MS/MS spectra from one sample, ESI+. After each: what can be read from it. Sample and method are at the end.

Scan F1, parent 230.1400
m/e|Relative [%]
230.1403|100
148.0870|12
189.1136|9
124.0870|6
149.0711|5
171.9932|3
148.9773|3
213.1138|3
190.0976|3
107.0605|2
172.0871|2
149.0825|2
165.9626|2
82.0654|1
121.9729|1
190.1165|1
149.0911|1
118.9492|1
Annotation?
Composition C12H16N5+; not identified further. Class: Diazines. Estimated probability 1.00. Retention 785 s.
Peak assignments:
m/z 230.1403 C12H16N5+ (precursor)
m/z 213.1138 C12H13N4+ (NH3 lost)
m/z 189.1136 C10H13N4+ (C2H3N lost)
m/z 172.0871 C10H10N3+ (C2H6N2 lost)
m/z 149.0825 C7H9N4+ (C5H7N lost)
m/z 148.0870 C8H10N3+ (C4H6N2 lost)
m/z 124.0870 C6H10N3+
m/z 107.0605 C6H7N2+
m/z 82.0654 C5H8N+

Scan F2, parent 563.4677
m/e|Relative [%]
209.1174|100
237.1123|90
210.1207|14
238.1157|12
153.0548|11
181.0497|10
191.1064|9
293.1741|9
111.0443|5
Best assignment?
Composition C35H63O5+; not identified further. Estimated probability 0.98. Retention 717 s.
Peak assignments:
m/z 293.1741 C17H25O4+
m/z 237.1123 C13H17O4+
m/z 209.1174 C12H17O3+
m/z 191.1064 C12H15O2+
m/z 181.0497 C9H9O4+
m/z 153.0548 C8H9O3+
m/z 111.0443 C6H7O2+

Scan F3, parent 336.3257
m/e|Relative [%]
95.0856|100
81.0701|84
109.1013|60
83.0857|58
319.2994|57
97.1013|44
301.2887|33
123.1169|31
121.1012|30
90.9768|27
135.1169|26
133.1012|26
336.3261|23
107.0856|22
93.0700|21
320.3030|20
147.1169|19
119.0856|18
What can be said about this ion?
Likely formula C22H41NO ([M+H]+, ion C22H42NO+). Estimated probability 0.95. Retention 739 s.
Peak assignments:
m/z 336.3261 C22H42NO+ (precursor)
m/z 319.2994 C22H39O+ (NH3 lost)
m/z 301.2887 C22H37+ (H2O + NH3 lost)
m/z 147.1169 C11H15+
m/z 135.1169 C10H15+
m/z 133.1012 C10H13+
m/z 123.1169 C9H15+
m/z 121.1012 C9H13+
m/z 119.0856 C9H11+
m/z 109.1013 C8H13+
m/z 107.0856 C8H11+
m/z 97.1013 C7H13+
m/z 95.0856 C7H11+
m/z 93.0700 C7H9+
m/z 83.0857 C6H11+
m/z 81.0701 C6H9+

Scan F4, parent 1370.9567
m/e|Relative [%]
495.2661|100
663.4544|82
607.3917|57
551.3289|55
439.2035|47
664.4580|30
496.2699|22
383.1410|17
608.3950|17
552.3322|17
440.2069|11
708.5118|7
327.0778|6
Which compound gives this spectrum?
Not annotated. Retention 769 s.

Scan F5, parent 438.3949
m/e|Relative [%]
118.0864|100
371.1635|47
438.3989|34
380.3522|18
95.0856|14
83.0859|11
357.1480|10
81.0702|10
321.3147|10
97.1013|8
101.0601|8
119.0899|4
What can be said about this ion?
Likely formula C27H51NO3 ([M+H]+, ion C27H52NO3+). Estimated probability 0.95. Retention 759 s.
Peak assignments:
m/z 438.3989 C27H52NO3+ (precursor)
m/z 380.3522 C24H46NO2+ (C3H6O lost)
m/z 321.3147 C22H41O+
m/z 118.0864 C5H12NO2+
m/z 101.0601 C5H9O2+
m/z 97.1013 C7H13+
m/z 95.0856 C7H11+
m/z 83.0859 C6H11+
m/z 81.0702 C6H9+

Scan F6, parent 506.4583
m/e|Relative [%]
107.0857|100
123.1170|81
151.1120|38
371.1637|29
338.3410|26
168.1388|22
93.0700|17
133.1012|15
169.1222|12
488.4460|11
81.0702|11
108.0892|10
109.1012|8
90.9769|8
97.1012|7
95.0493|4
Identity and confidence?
Composition C32H60NO3+; not identified further. Estimated probability 0.96. Retention 754 s.
Peak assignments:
m/z 488.4460 C32H58NO2+ (H2O lost)
m/z 338.3410 C22H44NO+
m/z 169.1222 C10H17O2+
m/z 168.1388 C10H18NO+
m/z 151.1120 C10H15O+
m/z 133.1012 C10H13+
m/z 123.1170 C9H15+
m/z 109.1012 C8H13+
m/z 107.0857 C8H11+
m/z 97.1012 C7H13+
m/z 95.0493 C6H7O+
m/z 93.0700 C7H9+
m/z 81.0702 C6H9+

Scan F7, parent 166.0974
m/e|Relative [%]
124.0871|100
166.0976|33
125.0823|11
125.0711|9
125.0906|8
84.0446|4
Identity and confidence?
Likely formula C8H11N3O ([M+H]+, ion C8H12N3O+). Estimated probability 0.89. Retention 781 s.
Peak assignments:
m/z 166.0976 C8H12N3O+ (precursor)
m/z 125.0711 C6H9N2O+ (C2H3N lost)
m/z 124.0871 C6H10N3+ (C2H2O lost)
m/z 84.0446 C4H6NO+ (C4H6N2 lost)
Candidates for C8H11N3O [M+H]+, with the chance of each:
N-(2,5-dimethylpyrimidin-4-yl)acetamide, CC(=O)Nc1nc(C)ncc1C (in silico), p=0.09
CC(=O)Nc1cnc(C)nc1C (in silico), p=0.04
CC(=O)Nc1nc(C)cnc1C (in silico), p=0.04
not listed, p=0.83

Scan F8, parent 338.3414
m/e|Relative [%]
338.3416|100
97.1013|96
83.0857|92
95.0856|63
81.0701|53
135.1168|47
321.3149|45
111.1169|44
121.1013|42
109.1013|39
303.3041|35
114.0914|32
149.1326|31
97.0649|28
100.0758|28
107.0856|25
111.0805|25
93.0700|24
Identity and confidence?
Composition C22H44NO+; not identified further. Estimated probability 1.00. Retention 749 s.
Peak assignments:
m/z 338.3416 C22H44NO+ (precursor)
m/z 321.3149 C22H41O+ (NH3 lost)
m/z 303.3041 C22H39+ (H2O + NH3 lost)
m/z 149.1326 C11H17+
m/z 135.1168 C10H15+
m/z 121.1013 C9H13+
m/z 114.0914 C6H12NO+
m/z 111.1169 C8H15+
m/z 111.0805 C7H11O+
m/z 109.1013 C8H13+
m/z 107.0856 C8H11+
m/z 100.0758 C5H10NO+
m/z 97.1013 C7H13+
m/z 97.0649 C6H9O+
m/z 95.0856 C7H11+
m/z 93.0700 C7H9+
m/z 83.0857 C6H11+
m/z 81.0701 C6H9+

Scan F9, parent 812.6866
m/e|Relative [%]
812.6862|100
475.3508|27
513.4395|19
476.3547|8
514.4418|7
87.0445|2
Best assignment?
Not annotated. Retention 724 s.

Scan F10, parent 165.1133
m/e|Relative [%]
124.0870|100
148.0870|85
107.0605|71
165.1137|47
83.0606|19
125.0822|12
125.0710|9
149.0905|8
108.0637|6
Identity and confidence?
Composition C8H13N4+; not identified further. Estimated probability 1.00. Retention 784 s.
Peak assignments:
m/z 165.1137 C8H13N4+ (precursor)
m/z 148.0870 C8H10N3+ (NH3 lost)
m/z 125.0822 C5H9N4+ (C3H4 lost)
m/z 124.0870 C6H10N3+ (C2H3N lost)
m/z 107.0605 C6H7N2+ (C2H6N2 lost)
m/z 83.0606 C4H7N2+ (C4H6N2 lost)

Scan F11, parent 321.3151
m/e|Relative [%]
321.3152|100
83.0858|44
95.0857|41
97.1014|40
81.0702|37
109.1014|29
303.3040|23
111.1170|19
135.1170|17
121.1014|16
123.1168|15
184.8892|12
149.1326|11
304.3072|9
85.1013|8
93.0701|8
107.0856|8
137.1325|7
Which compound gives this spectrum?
Composition C22H41O+; not identified further. Estimated probability 1.00. Co-elutes with F8, which gives this ion as a fragment: possibly formed in the source. Retention 752 s.
Peak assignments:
m/z 321.3152 C22H41O+ (precursor)
m/z 303.3040 C22H39+ (H2O lost)
m/z 149.1326 C11H17+
m/z 137.1325 C10H17+
m/z 135.1170 C10H15+
m/z 123.1168 C9H15+
m/z 121.1014 C9H13+
m/z 111.1170 C8H15+
m/z 109.1014 C8H13+
m/z 107.0856 C8H11+
m/z 97.1014 C7H13+
m/z 95.0857 C7H11+
m/z 93.0701 C7H9+
m/z 85.1013 C6H13+
m/z 83.0858 C6H11+
m/z 81.0702 C6H9+

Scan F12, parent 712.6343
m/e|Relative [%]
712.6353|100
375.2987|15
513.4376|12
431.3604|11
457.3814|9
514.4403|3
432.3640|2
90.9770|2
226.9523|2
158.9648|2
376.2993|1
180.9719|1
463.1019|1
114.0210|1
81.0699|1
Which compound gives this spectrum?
Unknown. Retention 751 s.

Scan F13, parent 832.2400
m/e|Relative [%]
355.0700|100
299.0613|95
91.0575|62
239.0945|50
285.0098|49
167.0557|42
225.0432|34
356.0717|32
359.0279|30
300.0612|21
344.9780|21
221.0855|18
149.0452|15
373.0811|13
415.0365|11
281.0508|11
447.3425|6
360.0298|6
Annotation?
No annotation. Retention 728 s.

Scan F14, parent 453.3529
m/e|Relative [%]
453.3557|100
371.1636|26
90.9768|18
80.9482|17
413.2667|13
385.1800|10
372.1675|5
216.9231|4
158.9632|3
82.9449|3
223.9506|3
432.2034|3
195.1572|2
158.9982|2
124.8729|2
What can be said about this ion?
No annotation. Retention 750 s.

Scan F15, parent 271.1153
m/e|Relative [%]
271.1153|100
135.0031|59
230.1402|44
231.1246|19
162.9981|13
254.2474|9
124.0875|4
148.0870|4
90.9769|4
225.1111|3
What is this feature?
Unknown. Retention 761 s.

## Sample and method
Source given for the study: environmental samples
Mass spectrometer: Q Exactive
Study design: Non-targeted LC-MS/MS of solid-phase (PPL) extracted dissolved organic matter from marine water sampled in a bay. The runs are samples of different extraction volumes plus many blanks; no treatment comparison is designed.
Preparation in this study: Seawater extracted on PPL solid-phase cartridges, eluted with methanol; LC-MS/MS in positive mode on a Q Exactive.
Method: positive mode
Extract: PPL solid-phase extraction
Material: seawater dissolved organic matter
Project: Marine DOM Hawaii K-Bay Survey
MassIVE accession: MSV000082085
